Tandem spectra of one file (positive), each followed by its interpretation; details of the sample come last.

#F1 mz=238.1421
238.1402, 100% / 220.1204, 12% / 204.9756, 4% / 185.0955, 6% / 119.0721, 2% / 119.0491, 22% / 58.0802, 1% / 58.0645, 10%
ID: Ion C11H21NNaO3+, likely [M+Na]+ of C11H21NO3; structure open. This ion alone may not settle the call. Retention time: 676 s.

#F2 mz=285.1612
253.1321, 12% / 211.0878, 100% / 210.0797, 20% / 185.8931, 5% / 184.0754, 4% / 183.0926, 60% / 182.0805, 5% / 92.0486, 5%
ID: Fragment formulas: 211.0878 C13H11N2O+, 183.0926 C12H11N2+. Ion C17H21N2O2+, likely [M+H]+ of C17H20N2O2; structure open. Retention time: 876 s.

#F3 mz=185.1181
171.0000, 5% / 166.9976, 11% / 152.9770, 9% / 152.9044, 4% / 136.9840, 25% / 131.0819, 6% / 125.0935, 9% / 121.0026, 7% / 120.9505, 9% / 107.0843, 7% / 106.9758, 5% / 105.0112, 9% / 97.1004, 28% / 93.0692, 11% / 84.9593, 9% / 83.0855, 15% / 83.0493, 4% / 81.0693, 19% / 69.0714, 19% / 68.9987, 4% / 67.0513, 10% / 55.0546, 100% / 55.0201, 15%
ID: Peaks explained: 97.1004 C7H13+, 83.0855 C6H11+, 81.0693 C6H9+, 55.0546 C4H7+. Composition C10H17O3+; not identified further. Retention time: 635 s.

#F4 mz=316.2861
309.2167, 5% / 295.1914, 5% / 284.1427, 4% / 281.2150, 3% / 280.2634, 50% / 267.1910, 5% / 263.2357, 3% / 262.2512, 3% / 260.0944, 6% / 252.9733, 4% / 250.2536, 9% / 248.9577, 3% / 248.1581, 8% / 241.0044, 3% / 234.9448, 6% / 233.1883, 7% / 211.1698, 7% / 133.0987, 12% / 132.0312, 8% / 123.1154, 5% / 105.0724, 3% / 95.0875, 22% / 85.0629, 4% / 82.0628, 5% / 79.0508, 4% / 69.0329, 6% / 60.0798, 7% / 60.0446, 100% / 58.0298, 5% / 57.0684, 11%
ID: Composition C18H38NO3+; not identified further. Retention time: 887 s.

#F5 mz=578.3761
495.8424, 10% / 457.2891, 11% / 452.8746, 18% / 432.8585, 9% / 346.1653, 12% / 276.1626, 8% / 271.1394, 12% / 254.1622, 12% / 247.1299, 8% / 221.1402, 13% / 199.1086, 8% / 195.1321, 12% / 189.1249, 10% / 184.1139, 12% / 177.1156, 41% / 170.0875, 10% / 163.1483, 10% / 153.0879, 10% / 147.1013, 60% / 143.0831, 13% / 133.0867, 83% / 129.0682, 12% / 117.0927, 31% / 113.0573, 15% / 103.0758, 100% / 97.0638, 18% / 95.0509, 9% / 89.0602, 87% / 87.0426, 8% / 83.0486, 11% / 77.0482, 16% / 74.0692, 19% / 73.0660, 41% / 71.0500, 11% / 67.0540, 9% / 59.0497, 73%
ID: Fragment formulas: 133.0867 C6H13O3+, 103.0758 C5H11O2+, 89.0602 C4H9O2+, 59.0497 C3H7O+. Composition C25H56NO13+; not identified further. Retention time: 596 s.

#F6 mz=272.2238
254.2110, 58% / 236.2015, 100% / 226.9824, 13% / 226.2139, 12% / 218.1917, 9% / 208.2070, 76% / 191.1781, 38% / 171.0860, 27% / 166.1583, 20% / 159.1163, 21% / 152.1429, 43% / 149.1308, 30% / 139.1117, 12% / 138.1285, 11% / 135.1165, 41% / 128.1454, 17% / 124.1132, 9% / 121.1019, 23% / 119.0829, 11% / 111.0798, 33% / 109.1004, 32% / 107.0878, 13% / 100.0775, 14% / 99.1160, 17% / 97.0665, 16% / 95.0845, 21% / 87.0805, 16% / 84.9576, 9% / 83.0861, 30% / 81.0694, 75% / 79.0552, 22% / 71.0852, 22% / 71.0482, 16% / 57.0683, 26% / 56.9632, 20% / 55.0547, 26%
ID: Ion C15H30NO3+, likely [M+H]+ of C15H29NO3; structure open. Retention time: 883 s.
Candidates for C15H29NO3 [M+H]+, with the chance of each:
- 15-amino-15-oxopentadecanoic acid, NC(=O)CCCCCCCCCCCCCC(=O)O (in silico) (0.16)
- other (0.84)

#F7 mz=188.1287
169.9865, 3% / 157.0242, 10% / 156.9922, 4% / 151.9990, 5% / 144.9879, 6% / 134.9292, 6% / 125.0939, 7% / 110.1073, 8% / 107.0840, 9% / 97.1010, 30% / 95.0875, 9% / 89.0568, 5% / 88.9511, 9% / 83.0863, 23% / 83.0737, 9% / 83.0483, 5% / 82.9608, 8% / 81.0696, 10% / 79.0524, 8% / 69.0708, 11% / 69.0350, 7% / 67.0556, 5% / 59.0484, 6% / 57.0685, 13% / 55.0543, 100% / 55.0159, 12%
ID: Composition C9H18NO3+; not identified further. Retention time: 643 s.

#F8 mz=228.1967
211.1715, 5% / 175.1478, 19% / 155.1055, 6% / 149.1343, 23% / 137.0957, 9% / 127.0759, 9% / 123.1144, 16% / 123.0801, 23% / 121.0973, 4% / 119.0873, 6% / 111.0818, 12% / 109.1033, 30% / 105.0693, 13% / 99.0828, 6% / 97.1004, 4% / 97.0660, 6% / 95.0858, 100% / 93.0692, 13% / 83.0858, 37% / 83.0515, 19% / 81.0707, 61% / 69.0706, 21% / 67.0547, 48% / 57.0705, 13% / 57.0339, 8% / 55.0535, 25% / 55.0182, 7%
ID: Composition C13H26NO2+; not identified further. Retention time: 796 s.

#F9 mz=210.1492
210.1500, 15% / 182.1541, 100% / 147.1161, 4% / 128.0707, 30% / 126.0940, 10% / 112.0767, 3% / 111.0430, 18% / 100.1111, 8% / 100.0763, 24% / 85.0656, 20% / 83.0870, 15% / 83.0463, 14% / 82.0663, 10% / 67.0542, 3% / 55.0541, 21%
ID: Fragment formulas: 182.1541 C11H20NO+, 128.0707 C6H10NO2+, 100.0763 C5H10NO+. Composition C12H20NO2+; not identified further. Retention time: 670 s.

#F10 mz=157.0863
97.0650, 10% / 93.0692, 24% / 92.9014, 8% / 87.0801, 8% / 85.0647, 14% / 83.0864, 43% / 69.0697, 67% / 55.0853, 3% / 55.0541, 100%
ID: Composition C8H13O3+; not identified further. Retention time: 545 s.

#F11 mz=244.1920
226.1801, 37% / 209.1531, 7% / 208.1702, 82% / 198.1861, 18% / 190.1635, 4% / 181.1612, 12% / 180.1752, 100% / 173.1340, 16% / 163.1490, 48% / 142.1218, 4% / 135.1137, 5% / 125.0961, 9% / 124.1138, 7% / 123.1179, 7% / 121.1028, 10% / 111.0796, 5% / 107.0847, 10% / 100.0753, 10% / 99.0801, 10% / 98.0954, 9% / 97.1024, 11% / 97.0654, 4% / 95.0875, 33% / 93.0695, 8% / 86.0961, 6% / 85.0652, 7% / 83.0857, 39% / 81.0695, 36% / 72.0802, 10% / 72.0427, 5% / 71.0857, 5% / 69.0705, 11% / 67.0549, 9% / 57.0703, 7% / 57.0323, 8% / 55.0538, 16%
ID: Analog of Brassylic acid (O=C(O)CCCCCCCCCCCC(=O)O); mass difference -0.9840, +HN -O. Formula C13H25NO3, [M+H]+. The formula is firmer than the structure. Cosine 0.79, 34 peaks. Retention time: 791 s.

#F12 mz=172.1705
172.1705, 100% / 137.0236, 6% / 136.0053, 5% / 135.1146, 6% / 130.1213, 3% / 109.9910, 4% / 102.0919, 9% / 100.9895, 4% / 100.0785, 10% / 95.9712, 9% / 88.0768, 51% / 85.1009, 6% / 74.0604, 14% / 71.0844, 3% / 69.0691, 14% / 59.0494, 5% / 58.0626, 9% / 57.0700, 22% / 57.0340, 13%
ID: Ion C10H22NO+, likely [M+H]+ of C10H21NO; structure open. Retention time: 863 s.
Candidates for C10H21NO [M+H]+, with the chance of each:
- Decanamide, CCCCCCCCCC(N)=O (0.33)
- other (0.67)

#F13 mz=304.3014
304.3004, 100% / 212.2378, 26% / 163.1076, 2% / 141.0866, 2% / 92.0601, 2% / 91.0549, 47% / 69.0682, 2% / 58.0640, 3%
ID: Fragments: 212.2378 C14H30N+, 91.0549 C7H7+, 58.0640 C3H8N+. Benzododecinium, CCCCCCCCCCCC[N+](C)(C)Cc1ccccc1 or a close isomer (C21H38N, [M]+). Likely class: Benzene and substituted derivatives. Retention time: 866 s.
Candidates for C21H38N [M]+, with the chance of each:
- Benzododecinium, CCCCCCCCCCCC[N+](C)(C)Cc1ccccc1 (0.96)
- other (0.04)

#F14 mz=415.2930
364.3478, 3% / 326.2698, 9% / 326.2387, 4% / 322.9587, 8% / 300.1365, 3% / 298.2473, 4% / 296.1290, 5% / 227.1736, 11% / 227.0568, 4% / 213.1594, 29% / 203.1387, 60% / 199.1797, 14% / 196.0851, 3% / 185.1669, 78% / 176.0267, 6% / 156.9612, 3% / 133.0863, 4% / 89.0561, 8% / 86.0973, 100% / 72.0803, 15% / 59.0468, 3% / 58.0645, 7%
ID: Assigned ions: 203.1387 C9H19N2O3+, 86.0973 C5H12N+. Ion C20H39N4O5+, likely [M+H]+ of C20H38N4O5; structure open. Likely class: Polypeptides. Retention time: 505 s.

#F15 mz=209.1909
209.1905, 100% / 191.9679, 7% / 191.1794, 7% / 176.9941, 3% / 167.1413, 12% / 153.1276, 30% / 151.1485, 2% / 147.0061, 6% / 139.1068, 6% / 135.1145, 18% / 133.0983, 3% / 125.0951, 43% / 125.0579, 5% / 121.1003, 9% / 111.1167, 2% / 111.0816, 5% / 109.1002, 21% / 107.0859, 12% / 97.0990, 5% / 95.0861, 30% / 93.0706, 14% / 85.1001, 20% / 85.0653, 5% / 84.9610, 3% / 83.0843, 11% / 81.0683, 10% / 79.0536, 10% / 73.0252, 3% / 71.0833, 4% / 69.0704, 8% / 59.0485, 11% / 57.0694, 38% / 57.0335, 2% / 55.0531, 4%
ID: Composition C14H25O+; not identified further. Retention time: 882 s.

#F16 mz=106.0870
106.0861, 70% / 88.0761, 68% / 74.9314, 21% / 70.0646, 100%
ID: Ion C4H12NO2+, likely [M+H]+ of C4H11NO2; structure open. Retention time: 825 s.
Candidates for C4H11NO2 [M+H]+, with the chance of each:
- Diethanolamine, OCCNCCO (0.41)
- 2-hydroxy-N-methylpropan-1-amine oxide, CC(O)C[NH+](C)[O-] (0.04)
- 3-aminobutane-1,3-diol, CC(N)(O)CCO (0.04)
- other (0.51)

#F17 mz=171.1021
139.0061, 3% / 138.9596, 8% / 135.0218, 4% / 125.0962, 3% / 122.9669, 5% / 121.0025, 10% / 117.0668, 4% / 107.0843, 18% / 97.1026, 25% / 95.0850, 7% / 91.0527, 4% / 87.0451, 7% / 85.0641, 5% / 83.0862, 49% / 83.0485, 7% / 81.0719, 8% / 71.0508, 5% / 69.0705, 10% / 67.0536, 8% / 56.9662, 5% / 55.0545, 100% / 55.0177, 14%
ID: Composition C9H15O3+; not identified further. Likely class: Lactones. Retention time: 633 s.

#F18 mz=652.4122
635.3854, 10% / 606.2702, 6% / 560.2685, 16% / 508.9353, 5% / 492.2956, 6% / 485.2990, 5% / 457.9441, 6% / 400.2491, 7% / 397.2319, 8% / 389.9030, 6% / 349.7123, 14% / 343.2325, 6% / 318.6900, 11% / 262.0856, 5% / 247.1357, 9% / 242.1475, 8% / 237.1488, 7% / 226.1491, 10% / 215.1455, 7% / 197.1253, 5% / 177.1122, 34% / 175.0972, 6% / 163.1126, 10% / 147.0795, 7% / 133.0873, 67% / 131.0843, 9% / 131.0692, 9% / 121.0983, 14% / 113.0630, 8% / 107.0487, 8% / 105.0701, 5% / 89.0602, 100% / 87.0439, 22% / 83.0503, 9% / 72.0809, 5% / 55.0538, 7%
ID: Peaks explained: 177.1122 C8H17O4+, 89.0602 C4H9O2+. Composition C28H62NO15+; not identified further. Likely class: Organooxygen compounds. Retention time: 578 s.

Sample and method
Sample origin: Mus musculus
Mass spectrometer: 6545 Q-TOF LC/MS
Study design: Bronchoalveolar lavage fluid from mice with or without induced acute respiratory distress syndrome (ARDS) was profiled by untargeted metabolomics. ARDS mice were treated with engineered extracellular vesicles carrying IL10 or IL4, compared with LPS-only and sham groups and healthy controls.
Run details: material: bronchoalveolar lavage fluid; latitude and longitude as deposited: 40.00 N, 83.02 W; extract: chloroform-methanol-water (1:3:1); health: healthy; treatment: untreated
Study: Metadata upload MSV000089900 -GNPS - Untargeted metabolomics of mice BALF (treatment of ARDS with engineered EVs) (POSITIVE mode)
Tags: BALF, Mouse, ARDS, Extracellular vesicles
